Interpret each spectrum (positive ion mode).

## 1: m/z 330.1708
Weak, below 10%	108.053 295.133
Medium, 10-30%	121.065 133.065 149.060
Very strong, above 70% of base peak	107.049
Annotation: C19H24NO4+; most likely C19H20O4 as [M+NH4]+. No structure assigned. Confidence 0.97. Retention 3.9 min.
Assigned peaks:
295.133: C19H19O3+ loss of H2O + NH3
149.060: C9H9O2+
133.065: C9H9O+
121.065: C8H9O+
107.049: C7H7O+

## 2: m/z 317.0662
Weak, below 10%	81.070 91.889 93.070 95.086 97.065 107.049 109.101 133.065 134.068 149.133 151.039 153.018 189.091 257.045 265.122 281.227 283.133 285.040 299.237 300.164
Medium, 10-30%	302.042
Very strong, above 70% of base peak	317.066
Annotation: The ion is C16H13O7+. Confidence 0.98. Retention 3.9 min.
Assigned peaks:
317.066: C16H13O7+ (precursor)
302.042: C15H10O7+•
285.040: C15H9O6+ loss of CH4O
257.045: C14H9O5+ loss of C2H4O2
153.018: C7H5O4+
151.039: C8H7O3+
133.065: C9H9O+
107.049: C7H7O+

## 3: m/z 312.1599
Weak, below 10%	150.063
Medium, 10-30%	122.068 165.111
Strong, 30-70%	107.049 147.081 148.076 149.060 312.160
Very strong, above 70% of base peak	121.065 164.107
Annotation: The ion is C19H22NO3+. Confidence 0.99. Retention 3.9 min.
Assigned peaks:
312.160: C19H22NO3+ (precursor)
164.107: C10H14NO+
149.060: C9H9O2+
148.076: C9H10NO+
147.081: C10H11O+
121.065: C8H9O+
107.049: C7H7O+

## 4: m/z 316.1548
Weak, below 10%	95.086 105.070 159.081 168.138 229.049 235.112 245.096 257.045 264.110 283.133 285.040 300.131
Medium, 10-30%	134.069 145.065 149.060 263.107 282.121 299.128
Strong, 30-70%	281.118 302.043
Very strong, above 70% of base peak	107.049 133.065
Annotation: [M+NH4]+ of C18H18O4. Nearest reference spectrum Enterolactone, O=C1OCC(Cc2cccc(O)c2)C1Cc1cccc(O)c1; the fit is partial, so an isomer is as likely. (Lignans, neolignans and related compounds / Furanoid lignans). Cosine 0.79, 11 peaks. Retention 3.8 min.
Assigned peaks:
299.128: C18H19O4+ loss of NH3
281.118: C18H17O3+ loss of H2O + NH3
263.107: C18H15O2+ loss of 2 H2O + NH3
245.096: C18H13O+ loss of H9NO3
235.112: C17H15O+ loss of CH7NO3
159.081: C11H11O+
149.060: C9H9O2+
145.065: C10H9O+
133.065: C9H9O+
107.049: C7H7O+
105.070: C8H9+

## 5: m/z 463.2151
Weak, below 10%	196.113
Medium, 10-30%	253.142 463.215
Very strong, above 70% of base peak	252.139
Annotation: [M+H]+ of C28H31ClN2O2: desmethyl loperamide, CNC(=O)C(CCN1CCC(O)(c2ccc(Cl)cc2)CC1)(c1ccccc1)c1ccccc1. Class: Benzene and substituted derivatives. Confidence 0.99. Retention 3.9 min.
Chance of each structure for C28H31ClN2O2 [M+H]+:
99% desmethyl loperamide, CNC(=O)C(CCN1CCC(O)(c2ccc(Cl)cc2)CC1)(c1ccccc1)c1ccccc1
1% none of these
Assigned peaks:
463.215: C28H32ClN2O2+ (precursor)
252.139: C17H18NO+
196.113: C14H14N+

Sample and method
Species: Homo sapiens
Mass spectrometer: Q Exactive
Preparation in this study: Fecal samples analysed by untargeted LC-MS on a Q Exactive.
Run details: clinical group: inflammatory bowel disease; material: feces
Project: IBD Stool Samples Metabolomics
